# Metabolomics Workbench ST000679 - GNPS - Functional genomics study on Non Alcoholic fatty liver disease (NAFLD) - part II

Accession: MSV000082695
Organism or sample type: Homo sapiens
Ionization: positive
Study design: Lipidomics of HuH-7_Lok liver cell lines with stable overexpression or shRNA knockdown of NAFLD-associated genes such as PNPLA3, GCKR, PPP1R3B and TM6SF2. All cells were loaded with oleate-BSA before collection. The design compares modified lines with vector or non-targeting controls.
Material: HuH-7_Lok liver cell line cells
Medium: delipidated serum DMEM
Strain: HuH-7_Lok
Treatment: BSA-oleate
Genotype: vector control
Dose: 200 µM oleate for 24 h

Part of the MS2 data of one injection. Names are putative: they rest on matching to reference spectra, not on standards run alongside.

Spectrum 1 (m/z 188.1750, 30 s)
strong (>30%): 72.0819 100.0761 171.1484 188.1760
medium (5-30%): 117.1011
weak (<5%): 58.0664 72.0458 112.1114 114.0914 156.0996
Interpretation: [M+H]+ of N1-Acetylspermidine (C9H21N3O); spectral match. CC(=O)NCCCNCCCCN. (Organic acids and derivatives / Carboximidic acids and derivatives).
Annotated peaks: 100.0761 C5H10NO+ (C4H12N2 lost) | 112.1114 C7H14N+ (C2H8N2O lost) | 114.0914 C6H12NO+ (C3H10N2 lost) | 171.1484 C9H19N2O+ (NH3 lost) | 188.1760 precursor

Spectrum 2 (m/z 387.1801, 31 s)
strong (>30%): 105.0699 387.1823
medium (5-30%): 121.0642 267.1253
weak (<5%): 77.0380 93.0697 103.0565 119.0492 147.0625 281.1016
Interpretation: Likely formula C22H26O6 ([M+H]+, ion C22H27O6+). (p = 0.90).
Annotated peaks: 105.0699 C8H9+ | 121.0642 C8H9O+ | 281.1016 C14H17O6+ | 387.1823 precursor
Chance of each structure for C22H26O6 [M+H]+: Cc1ccc(C2OC3COC(c4ccc(C)cc4)OC3C(C(O)CO)O2)cc1: 0.51 | Cc1ccc(C2OCC(C3OC(c4ccc(C)cc4)OC3C(O)CO)O2)cc1: 0.05 | Cc1ccc(C2OCC(C(O)C(O)C3COC(c4ccc(C)cc4)O3)O2)cc1: 0.04 | other: 0.40

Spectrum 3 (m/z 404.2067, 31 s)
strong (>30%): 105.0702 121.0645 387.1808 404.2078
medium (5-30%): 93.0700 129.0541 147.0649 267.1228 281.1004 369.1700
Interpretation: Likely formula C22H26O6 ([M+NH4]+, ion C22H30NO6+). (p = 0.99).
Annotated peaks: 93.0700 C7H9+ | 105.0702 C8H9+ | 121.0645 C8H9O+ | 129.0541 C6H9O3+ | 147.0649 C6H11O4+ | 267.1228 C14H19O5+ | 281.1004 C14H17O6+ | 369.1700 C22H25O5+ (H2O + NH3 lost) | 387.1808 C22H27O6+ (NH3 lost) | 404.2078 precursor
Chance of each structure for C22H26O6 [M+NH4]+: Cc1ccc(C2OC3COC(c4ccc(C)cc4)OC3C(C(O)CO)O2)cc1: 0.47 | Cc1cccc(C2OC3COC(c4cccc(C)c4)OC3C(C(O)CO)O2)c1: 0.06 | Cc1ccccc1C1OC2COC(c3ccccc3C)OC2C(C(O)CO)O1: 0.05 | Cc1ccc(C2OCC(C3OC(c4ccc(C)cc4)OC3C(O)CO)O2)cc1: 0.04 | other: 0.38

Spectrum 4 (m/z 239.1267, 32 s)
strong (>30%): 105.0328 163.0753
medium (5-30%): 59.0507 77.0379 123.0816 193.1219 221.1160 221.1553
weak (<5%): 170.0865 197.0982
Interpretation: Likely formula C13H18O4 ([M+H]+, ion C13H19O4+). Likely class: Benzene and substituted derivatives. (p = 0.94).
Annotated peaks: 77.0379 C6H5+ | 105.0328 C7H5O+ | 163.0753 C10H11O2+ (C3H8O2 lost) | 193.1219 C12H17O2+ (CH2O2 lost) | 221.1160 C13H17O3+ (H2O lost)
Chance of each structure for C13H18O4 [M+H]+: 1-(2-hydroxypropoxy)propan-2-yl benzoate, CC(O)COCC(C)OC(=O)c1ccccc1: 0.17 | 1-(1-hydroxypropan-2-yloxy)propan-2-yl benzoate, CC(CO)OCC(C)OC(=O)c1ccccc1: 0.05 | 2-(2-hydroxypropoxy)propyl benzoate, CC(O)COC(C)COC(=O)c1ccccc1: 0.03 | 3-(3-hydroxypropoxy)propyl benzoate, O=C(OCCCOCCCO)c1ccccc1: 0.03 | other: 0.72

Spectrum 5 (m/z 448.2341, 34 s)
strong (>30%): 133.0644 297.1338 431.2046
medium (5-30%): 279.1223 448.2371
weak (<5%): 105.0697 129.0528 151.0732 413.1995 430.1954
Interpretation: Likely formula C24H30O7 ([M+NH4]+, ion C24H34NO7+). (p = 0.97).
Annotated peaks: 133.0644 C9H9O+ | 279.1223 C15H19O5+ | 297.1338 C15H21O6+ | 431.2046 C24H31O7+ (NH3 lost) | 448.2371 precursor

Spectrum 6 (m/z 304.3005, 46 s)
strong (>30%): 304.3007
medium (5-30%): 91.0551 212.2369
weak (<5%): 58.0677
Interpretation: [M]+ of C21H38N: Benzododecinium, CCCCCCCCCCCC[N+](C)(C)Cc1ccccc1, or an isomer much like it. Likely class: Benzene and substituted derivatives. (p = 0.95).
Annotated peaks: 91.0551 C7H7+ | 212.2369 C14H30N+ (C7H8 lost) | 304.3007 precursor
Chance of each structure for C21H38N [M]+: Benzododecinium, CCCCCCCCCCCC[N+](C)(C)Cc1ccccc1: 0.95 | other: 0.05

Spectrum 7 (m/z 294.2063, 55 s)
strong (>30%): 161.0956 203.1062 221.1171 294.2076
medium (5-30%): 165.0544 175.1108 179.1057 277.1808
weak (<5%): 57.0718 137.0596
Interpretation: Ion formula C17H28NO3+; adduct and structure open. Likely class: Benzene and substituted derivatives. (p = 1.00).
Annotated peaks: 161.0956 C11H13O+ | 165.0544 C9H9O3+ | 175.1108 C12H15O+ | 179.1057 C11H15O2+ | 221.1171 C13H17O3+ (C4H11N lost) | 277.1808 C17H25O3+ (NH3 lost) | 294.2076 precursor

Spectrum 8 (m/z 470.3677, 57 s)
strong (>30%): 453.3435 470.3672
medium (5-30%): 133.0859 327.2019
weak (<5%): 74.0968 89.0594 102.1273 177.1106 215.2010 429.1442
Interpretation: Likely formula C23H48O8 ([M+NH4]+, ion C23H52NO8+). Likely class: Organooxygen compounds. (p = 0.94).
Annotated peaks: 89.0594 C4H9O2+ | 133.0859 C6H13O3+ | 215.2010 C13H27O2+ | 327.2019 C14H31O8+ | 453.3435 C23H49O8+ (NH3 lost) | 470.3672 precursor
Chance of each structure for C23H48O8 [M+NH4]+: CCCCCCCCCOCCOCCOCCOCCOCCOCCOCCO: 0.45 | other: 0.55

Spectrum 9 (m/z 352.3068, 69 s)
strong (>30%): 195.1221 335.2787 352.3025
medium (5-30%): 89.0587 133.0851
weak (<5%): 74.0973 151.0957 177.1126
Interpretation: Likely formula C18H38O5 ([M+NH4]+, ion C18H42NO5+). Likely class: Organooxygen compounds. (p = 0.92).
Annotated peaks: 195.1221 C8H19O5+ | 335.2787 C18H39O5+ (NH3 lost) | 352.3025 precursor
Chance of each structure for C18H38O5 [M+NH4]+: 2-[2-[2-(2-decoxyethoxy)ethoxy]ethoxy]ethanol, CCCCCCCCCCOCCOCCOCCOCCO: 0.49 | 2-[2-[2-[2-(8-methylnonoxy)ethoxy]ethoxy]ethoxy]ethanol, CC(C)CCCCCCCOCCOCCOCCOCCO: 0.04 | other: 0.47

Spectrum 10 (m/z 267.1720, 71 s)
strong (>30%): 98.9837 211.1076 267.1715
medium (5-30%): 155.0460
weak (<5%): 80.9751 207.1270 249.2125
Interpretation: [M+H]+ of C12H27O4P: Tributyl phosphate, CCCCOP(=O)(OCCCC)OCCCC. Likely class: Organic phosphoric acids and derivatives. (p = 0.92).
Annotated peaks: 98.9837 H4O4P+ | 155.0460 C4H12O4P+ | 267.1715 precursor
Chance of each structure for C12H27O4P [M+H]+: Tributyl phosphate, CCCCOP(=O)(OCCCC)OCCCC: 0.92 | other: 0.08

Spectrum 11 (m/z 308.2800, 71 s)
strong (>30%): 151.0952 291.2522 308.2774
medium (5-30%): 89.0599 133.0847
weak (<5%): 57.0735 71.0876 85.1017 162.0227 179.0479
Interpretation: Ion formula C16H38NO4+; adduct and structure open. Another ion of the same compound would help confirm this. (p = 0.93).
Annotated peaks: 85.1017 C6H13+ | 291.2522 C16H35O4+ (NH3 lost) | 308.2774 precursor

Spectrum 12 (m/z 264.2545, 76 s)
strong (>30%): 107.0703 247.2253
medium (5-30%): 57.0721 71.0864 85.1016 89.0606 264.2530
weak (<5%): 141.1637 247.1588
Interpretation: Likely formula C14H30O3 ([M+NH4]+, ion C14H34NO3+). (p = 0.93).
Annotated peaks: 71.0864 C5H11+ | 85.1016 C6H13+ | 107.0703 C4H11O3+ | 247.2253 C14H31O3+ (NH3 lost) | 264.2530 precursor
Chance of each structure for C14H30O3 [M+NH4]+: 2-(2-decoxyethoxy)ethanol, CCCCCCCCCCOCCOCCO: 0.42 | 2-[2-(8-methylnonoxy)ethoxy]ethanol, CC(C)CCCCCCCOCCOCCO: 0.05 | 2-[2-(3-methylnonoxy)ethoxy]ethanol, CCCCCCC(C)CCOCCOCCO: 0.04 | 2-[2-(7-methylnonoxy)ethoxy]ethanol, CCC(C)CCCCCCOCCOCCO: 0.03 | other: 0.46

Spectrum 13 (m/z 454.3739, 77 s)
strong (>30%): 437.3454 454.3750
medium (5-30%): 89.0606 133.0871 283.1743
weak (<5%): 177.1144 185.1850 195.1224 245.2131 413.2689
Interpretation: Likely formula C23H48O7 ([M+NH4]+, ion C23H52NO7+). Likely class: Organooxygen compounds. (p = 0.95).
Annotated peaks: 89.0606 C4H9O2+ | 195.1224 C8H19O5+ | 283.1743 C12H27O7+ | 437.3454 C23H49O7+ (NH3 lost) | 454.3750 precursor
Chance of each structure for C23H48O7 [M+NH4]+: CCCCCCCCCCCOCCOCCOCCOCCOCCOCCO: 0.39 | CCCCCCCCCC(C)OCCOCCOCCOCCOCCOCCO (in silico): 0.03 | other: 0.58

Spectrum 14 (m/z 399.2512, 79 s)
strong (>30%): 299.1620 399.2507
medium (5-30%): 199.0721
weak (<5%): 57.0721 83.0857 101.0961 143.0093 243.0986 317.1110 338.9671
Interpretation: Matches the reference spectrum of Tri(butoxyethyl)phosphate. Formula C18H39O7P, ion [M+H]+, structure CCCCOCCOP(=O)(OCCOCCCC)OCCOCCCC. The isomer CCCCOC(C)OP(=O)(OC(C)OCCCC)OC(C)OCCCC fits about as well. Belongs to Organic phosphoric acids and derivatives.
Annotated peaks: 83.0857 C6H11+ | 101.0961 C6H13O+ | 143.0093 C2H8O5P+ | 199.0721 C6H16O5P+ | 243.0986 C8H20O6P+ | 299.1620 C12H28O6P+ | 399.2507 precursor

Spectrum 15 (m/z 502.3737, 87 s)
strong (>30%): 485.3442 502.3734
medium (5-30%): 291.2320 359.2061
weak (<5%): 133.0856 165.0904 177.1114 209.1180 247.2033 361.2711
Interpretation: Likely formula C27H48O7 ([M+NH4]+, ion C27H52NO7+). Likely class: Benzene and substituted derivatives. (p = 0.90).
Annotated peaks: 165.0904 C10H13O2+ | 209.1180 C12H17O3+ | 359.2061 C18H31O7+ | 485.3442 C27H49O7+ (NH3 lost) | 502.3734 precursor
Chance of each structure for C27H48O7 [M+NH4]+: CCCCCCC(C)(C)c1ccc(OCCOCCOCCOCCOCCOCCO)cc1: 0.13 | CCCCCCCCCc1ccc(OCCOCCOCCOCCOCCOCCO)cc1: 0.12 | other: 0.75

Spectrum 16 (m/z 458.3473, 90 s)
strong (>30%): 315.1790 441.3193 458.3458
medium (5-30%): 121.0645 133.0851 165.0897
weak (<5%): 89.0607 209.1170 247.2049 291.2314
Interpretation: Likely formula C25H44O6 ([M+NH4]+, ion C25H48NO6+). Likely class: Benzene and substituted derivatives. (p = 0.99).
Annotated peaks: 121.0645 C8H9O+ | 209.1170 C12H17O3+ | 247.2049 C17H27O+ | 315.1790 C16H27O6+ | 441.3193 C25H45O6+ (NH3 lost) | 458.3458 precursor
Chance of each structure for C25H44O6 [M+NH4]+: CCCCCCC(C)(C)c1ccc(OCCOCCOCCOCCOCCO)cc1: 0.50 | CCCCCCCCCc1ccc(OCCOCCOCCOCCOCCO)cc1: 0.06 | CCC(C)CCC(CC)c1ccc(OCCOCCOCCOCCOCCO)cc1: 0.04 | CCCCCC(C)(CC)c1ccc(OCCOCCOCCOCCOCCO)cc1: 0.04 | other: 0.36

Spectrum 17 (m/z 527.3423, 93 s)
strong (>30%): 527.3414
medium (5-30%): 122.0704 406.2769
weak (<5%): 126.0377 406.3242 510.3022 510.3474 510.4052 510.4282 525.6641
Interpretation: Likely formula C30H47N4O2S ([M]+, ion C30H47N4O2S+). Likely class: Diazines. (p = 0.94).
Annotated peaks: 122.0704 C6H8N3+ | 126.0377 C6H8NS+ | 406.2769 C24H40NO2S+ | 527.3414 precursor
Chance of each structure for C30H47N4O2S [M]+: CCCCCC=CCC=CCCCCCCCC(=O)OCCc1sc[n+](Cc2cnc(C)nc2N)c1C (in silico): 0.13 | CCCCCC=CCC=CCCCCCCCC(=O)Nc1nc(C)ncc1C[n+]1csc(CCO)c1C (in silico): 0.06 | other: 0.81

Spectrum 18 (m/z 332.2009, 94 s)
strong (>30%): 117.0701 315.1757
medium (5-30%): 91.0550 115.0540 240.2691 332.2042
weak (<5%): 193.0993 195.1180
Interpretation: Best ion formula, uncertain: C23H26NO+. (p = 0.88).
Annotated peaks: 91.0550 C7H7+ | 115.0540 C9H7+ | 117.0701 C9H9+ | 315.1757 C23H23O+ (NH3 lost) | 332.2042 precursor

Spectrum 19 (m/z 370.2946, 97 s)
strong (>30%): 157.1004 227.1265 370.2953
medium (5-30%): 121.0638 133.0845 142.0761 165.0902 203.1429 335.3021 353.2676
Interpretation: Likely formula C21H36O4 ([M+NH4]+, ion C21H40NO4+). (p = 0.98).
Annotated peaks: 121.0638 C8H9O+ | 157.1004 C12H13+ | 165.0902 C10H13O2+ | 203.1429 C14H19O+ | 227.1265 C12H19O4+ | 353.2676 C21H37O4+ (NH3 lost) | 370.2953 precursor
Chance of each structure for C21H36O4 [M+NH4]+: CCCCCCC(C)(C)c1ccc(OCCOCCOCCO)cc1: 0.38 | other: 0.62

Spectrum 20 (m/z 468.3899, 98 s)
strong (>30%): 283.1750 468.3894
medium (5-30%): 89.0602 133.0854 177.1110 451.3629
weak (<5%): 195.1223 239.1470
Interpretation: Likely formula C24H50O7 ([M+NH4]+, ion C24H54NO7+). Likely class: Organooxygen compounds. (p = 0.98).
Annotated peaks: 283.1750 C12H27O7+ | 451.3629 C24H51O7+ (NH3 lost) | 468.3894 precursor
Chance of each structure for C24H50O7 [M+NH4]+: Hexaethylene glycol monododecyl ether, CCCCCCCCCCCCOCCOCCOCCOCCOCCOCCO: 0.45 | CCCCCCCCCCC(C)OCCOCCOCCOCCOCCOCCO (in silico): 0.04 | CCCCCCCC(CCCC)OCCOCCOCCOCCOCCOCCO: 0.03 | other: 0.48

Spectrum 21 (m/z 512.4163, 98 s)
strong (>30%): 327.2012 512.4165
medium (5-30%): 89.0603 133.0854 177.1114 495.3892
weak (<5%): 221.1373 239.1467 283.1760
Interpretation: Likely formula C26H54O8 ([M+NH4]+, ion C26H58NO8+). Likely class: Organooxygen compounds. (p = 0.97).
Annotated peaks: 89.0603 C4H9O2+ | 133.0854 C6H13O3+ | 177.1114 C8H17O4+ | 283.1760 C12H27O7+ | 327.2012 C14H31O8+ | 495.3892 C26H55O8+ (NH3 lost) | 512.4165 precursor
Chance of each structure for C26H54O8 [M+NH4]+: Dodecylheptaglycol, CCCCCCCCCCCCOCCOCCOCCOCCOCCOCCOCCO: 0.18 | CCCCCCCCCCC(C)OCCOCCOCCOCCOCCOCCOCCO (in silico): 0.07 | CCCCCCCC(CCCC)OCCOCCOCCOCCOCCOCCOCCO: 0.06 | other: 0.69

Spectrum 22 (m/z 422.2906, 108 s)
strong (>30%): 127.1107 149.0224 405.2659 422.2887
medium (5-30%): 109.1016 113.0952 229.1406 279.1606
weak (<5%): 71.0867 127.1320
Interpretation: Likely formula C24H36O5 ([M+NH4]+, ion C24H40NO5+). Likely class: Benzene and substituted derivatives. (p = 0.85).
Annotated peaks: 109.1016 C8H13+ | 113.0952 C7H13O+ | 127.1107 C8H15O+ | 149.0224 C8H5O3+ | 279.1606 C16H23O4+ | 405.2659 C24H37O5+ (NH3 lost) | 422.2887 precursor

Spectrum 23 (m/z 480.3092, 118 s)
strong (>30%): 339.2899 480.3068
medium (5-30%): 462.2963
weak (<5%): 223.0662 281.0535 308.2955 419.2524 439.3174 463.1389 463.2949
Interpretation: Lipid: LPE 18:1 (C23H46NO7P, [M+H]+).
Annotated peaks: 308.2955 C20H38NO+ | 339.2899 C21H39O3+ | 462.2963 C23H45NO6P+ (H2O lost) | 480.3068 precursor

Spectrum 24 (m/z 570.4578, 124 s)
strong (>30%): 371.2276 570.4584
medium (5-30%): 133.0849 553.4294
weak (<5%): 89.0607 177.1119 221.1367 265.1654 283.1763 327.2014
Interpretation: Likely formula C29H60O9 ([M+NH4]+, ion C29H64NO9+). Likely class: Organooxygen compounds. (p = 0.96).
Annotated peaks: 89.0607 C4H9O2+ | 133.0849 C6H13O3+ | 177.1119 C8H17O4+ | 327.2014 C14H31O8+ | 371.2276 C16H35O9+ | 553.4294 C29H61O9+ (NH3 lost) | 570.4584 precursor
Chance of each structure for C29H60O9 [M+NH4]+: CCCCCCCCCCCC(C)OCCOCCOCCOCCOCCOCCOCCOCCO: 0.23 | CCCCCCCCCCCCCOCCOCCOCCOCCOCCOCCOCCOCCO: 0.06 | CCCCCCC(CCCCCC)OCCOCCOCCOCCOCCOCCOCCOCCO (in silico): 0.03 | other: 0.68

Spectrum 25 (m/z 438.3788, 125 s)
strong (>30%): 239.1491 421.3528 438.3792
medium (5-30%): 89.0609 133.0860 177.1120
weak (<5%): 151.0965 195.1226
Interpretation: Likely formula C23H48O6 ([M+NH4]+, ion C23H52NO6+). Likely class: Organooxygen compounds. (p = 0.98).
Annotated peaks: 239.1491 C10H23O6+ | 421.3528 C23H49O6+ (NH3 lost) | 438.3792 precursor
Chance of each structure for C23H48O6 [M+NH4]+: 2-[2-[2-[2-(2-tridecoxyethoxy)ethoxy]ethoxy]ethoxy]ethanol, CCCCCCCCCCCCCOCCOCCOCCOCCOCCO: 0.20 | CCCCCCCCCCCC(C)OCCOCCOCCOCCOCCO (in silico): 0.08 | CC(C)CC(C)CCCC(C)CCOCCOCCOCCOCCOCCO: 0.03 | other: 0.69

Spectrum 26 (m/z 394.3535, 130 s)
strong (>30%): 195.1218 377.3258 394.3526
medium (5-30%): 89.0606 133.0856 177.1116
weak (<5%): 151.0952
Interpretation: Likely formula C21H44O5 ([M+NH4]+, ion C21H48NO5+). Likely class: Organooxygen compounds. (p = 0.95).
Annotated peaks: 195.1218 C8H19O5+ | 377.3258 C21H45O5+ (NH3 lost) | 394.3526 precursor
Chance of each structure for C21H44O5 [M+NH4]+: 2-[2-[2-(2-tridecoxyethoxy)ethoxy]ethoxy]ethanol, CCCCCCCCCCCCCOCCOCCOCCOCCO: 0.26 | 2-[2-[2-[2-(11-methyldodecoxy)ethoxy]ethoxy]ethoxy]ethanol, CC(C)CCCCCCCCCCOCCOCCOCCOCCO: 0.03 | other: 0.71

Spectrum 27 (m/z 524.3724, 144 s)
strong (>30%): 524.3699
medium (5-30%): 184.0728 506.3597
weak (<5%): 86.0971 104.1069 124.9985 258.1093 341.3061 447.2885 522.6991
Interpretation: Fragments are those of a lysophosphatidylcholine. Mass fits LPC 18:0, C26H54NO7P, as [M+H]+.
Annotated peaks: 104.1069 C5H14NO+ | 184.0728 C5H15NO4P+ | 341.3061 C21H41O3+ | 506.3597 C26H53NO6P+ (H2O lost) | 524.3699 precursor

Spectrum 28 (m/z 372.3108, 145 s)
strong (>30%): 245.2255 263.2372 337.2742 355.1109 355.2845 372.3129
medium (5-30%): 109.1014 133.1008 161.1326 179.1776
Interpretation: Ion formula C21H42NO4+; adduct and structure open. Likely class: Fatty Acyls. (p = 1.00).
Annotated peaks: 109.1014 C8H13+ | 133.1008 C10H13+ | 161.1326 C12H17+ | 245.2255 C18H29+ | 263.2372 C18H31O+ | 337.2742 C21H37O3+ (H2O + NH3 lost) | 355.2845 C21H39O4+ (NH3 lost) | 372.3129 precursor

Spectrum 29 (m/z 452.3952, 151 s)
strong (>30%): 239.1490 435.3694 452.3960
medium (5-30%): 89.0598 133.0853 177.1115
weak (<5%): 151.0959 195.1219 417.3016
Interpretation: Likely formula C24H50O6 ([M+NH4]+, ion C24H54NO6+). Likely class: Organooxygen compounds. (p = 0.98).
Annotated peaks: 239.1490 C10H23O6+ | 435.3694 C24H51O6+ (NH3 lost) | 452.3960 precursor
Chance of each structure for C24H50O6 [M+NH4]+: CCCCCCCCCCCCCCOCCOCCOCCOCCOCCO: 0.43 | CCCCCCCCCCCCC(C)OCCOCCOCCOCCOCCO (in silico): 0.05 | other: 0.52

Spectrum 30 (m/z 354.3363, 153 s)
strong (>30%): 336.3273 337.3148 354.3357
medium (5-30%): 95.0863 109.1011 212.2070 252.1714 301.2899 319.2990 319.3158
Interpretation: Ion formula C22H44NO2+; adduct and structure open. (p = 1.00).
Annotated peaks: 95.0863 C7H11+ | 109.1011 C8H13+ | 301.2899 C22H37+ (2 H2O + NH3 lost) | 319.2990 C22H39O+ (H2O + NH3 lost) | 336.3273 C22H42NO+ (H2O lost) | 354.3357 precursor

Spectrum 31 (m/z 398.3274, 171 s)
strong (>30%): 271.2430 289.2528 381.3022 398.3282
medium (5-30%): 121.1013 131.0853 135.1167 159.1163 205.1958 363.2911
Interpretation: Ion formula C23H44NO4+; adduct and structure open. Likely class: Glycerolipids. (p = 1.00).
Annotated peaks: 121.1013 C9H13+ | 131.0853 C10H11+ | 135.1167 C10H15+ | 159.1163 C12H15+ | 205.1958 C15H25+ | 271.2430 C20H31+ | 289.2528 C20H33O+ | 363.2911 C23H39O3+ (H2O + NH3 lost) | 381.3022 C23H41O4+ (NH3 lost) | 398.3282 precursor

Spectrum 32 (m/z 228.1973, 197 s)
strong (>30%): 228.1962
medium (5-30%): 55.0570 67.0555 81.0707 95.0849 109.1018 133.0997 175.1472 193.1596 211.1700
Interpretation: Ion formula C13H26NO2+; adduct and structure open. Likely class: Fatty Acyls. (p = 1.00).
Annotated peaks: 81.0707 C6H9+ | 95.0849 C7H11+ | 109.1018 C8H13+ | 175.1472 C13H19+ (2 H2O + NH3 lost) | 193.1596 C13H21O+ (H2O + NH3 lost) | 211.1700 C13H23O2+ (NH3 lost) | 228.1962 precursor

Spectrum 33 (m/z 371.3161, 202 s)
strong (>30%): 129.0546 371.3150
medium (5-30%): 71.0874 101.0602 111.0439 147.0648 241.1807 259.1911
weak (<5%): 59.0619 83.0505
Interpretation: C22H42O4, seen as [M+H]+. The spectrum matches Di(2-ethylhexyl) adipate, CCCCC(CC)COC(=O)CCCCC(=O)OCC(CC)CCCC (MSI level 2). Class: Lipids and lipid-like molecules > Fatty Acyls.
Annotated peaks: 101.0602 C5H9O2+ | 111.0439 C6H7O2+ | 129.0546 C6H9O3+ | 147.0648 C6H11O4+ | 241.1807 C14H25O3+ | 259.1911 C14H27O4+ | 371.3150 precursor

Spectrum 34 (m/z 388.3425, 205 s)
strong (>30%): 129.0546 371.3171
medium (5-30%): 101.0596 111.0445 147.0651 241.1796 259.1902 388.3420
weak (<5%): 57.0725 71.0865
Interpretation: Ion formula C22H46NO4+; adduct and structure open. Likely class: Fatty Acyls. (p = 1.00).
Annotated peaks: 101.0596 C5H9O2+ | 111.0445 C6H7O2+ | 129.0546 C6H9O3+ | 147.0651 C6H11O4+ | 259.1902 C14H27O4+ | 371.3171 C22H43O4+ (NH3 lost) | 388.3420 precursor

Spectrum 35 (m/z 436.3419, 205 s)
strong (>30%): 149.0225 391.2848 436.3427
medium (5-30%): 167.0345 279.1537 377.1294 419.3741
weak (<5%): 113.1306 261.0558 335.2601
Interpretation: Likely formula C26H42O4 ([M+NH4]+, ion C26H46NO4+). Likely class: Benzene and substituted derivatives. (p = 0.91).
Annotated peaks: 149.0225 C8H5O3+ | 167.0345 C8H7O4+ | 391.2848 C24H39O4+ (C2H7N lost) | 436.3427 precursor

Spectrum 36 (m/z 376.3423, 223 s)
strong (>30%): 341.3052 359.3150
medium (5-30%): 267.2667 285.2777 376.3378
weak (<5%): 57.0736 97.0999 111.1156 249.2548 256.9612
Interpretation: Likely formula C21H42O4 ([M+NH4]+, ion C21H46NO4+). Likely class: Glycerolipids. (p = 1.00).
Annotated peaks: 267.2667 C18H35O+ | 285.2777 C18H37O2+ (C3H9NO2 lost) | 341.3052 C21H41O3+ (H2O + NH3 lost) | 359.3150 C21H43O4+ (NH3 lost) | 376.3378 precursor

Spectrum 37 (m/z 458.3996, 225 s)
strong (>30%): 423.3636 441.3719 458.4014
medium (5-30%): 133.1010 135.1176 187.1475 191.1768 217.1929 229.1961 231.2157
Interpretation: Ion formula C30H52NO2+; adduct and structure open. (p = 0.99).
Annotated peaks: 133.1010 C10H13+ | 135.1176 C10H15+ | 187.1475 C14H19+ | 229.1961 C17H25+ | 423.3636 C30H47O+ (H2O + NH3 lost) | 441.3719 C30H49O2+ (NH3 lost) | 458.4014 precursor

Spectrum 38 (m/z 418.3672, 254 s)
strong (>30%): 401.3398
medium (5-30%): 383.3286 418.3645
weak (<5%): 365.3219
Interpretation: Ion formula C27H48NO2+; adduct and structure open. Likely class: Steroids and steroid derivatives. (p = 1.00).
Annotated peaks: 365.3219 C27H41+ (2 H2O + NH3 lost) | 383.3286 C27H43O+ (H2O + NH3 lost) | 401.3398 C27H45O2+ (NH3 lost) | 418.3645 precursor
